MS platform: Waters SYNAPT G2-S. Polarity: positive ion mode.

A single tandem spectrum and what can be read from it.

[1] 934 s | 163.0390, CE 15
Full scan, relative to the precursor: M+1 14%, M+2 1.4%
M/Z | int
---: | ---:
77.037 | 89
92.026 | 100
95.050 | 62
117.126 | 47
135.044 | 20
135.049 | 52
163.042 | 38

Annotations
1 (163.0390): Ion C9H7O3+, likely [M+H]+ of C9H6O3; structure open.
Annotated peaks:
- 135.044 = C8H7O2+ (loss of CO)
- 77.037 = C6H5+ (loss of C3H2O3)
Possible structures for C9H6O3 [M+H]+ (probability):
- 3-hydroxycumarine, O=c1oc2ccccc2cc1O, p=29%
- 1a,7b-dihydrooxireno[2,3-c]isochromen-3-one, O=C1OC2OC2c2ccccc21, p=14%
- 4-Methylphthalic anhydride, Cc1ccc2c(c1)C(=O)OC2=O, p=11%
- other, p=46%
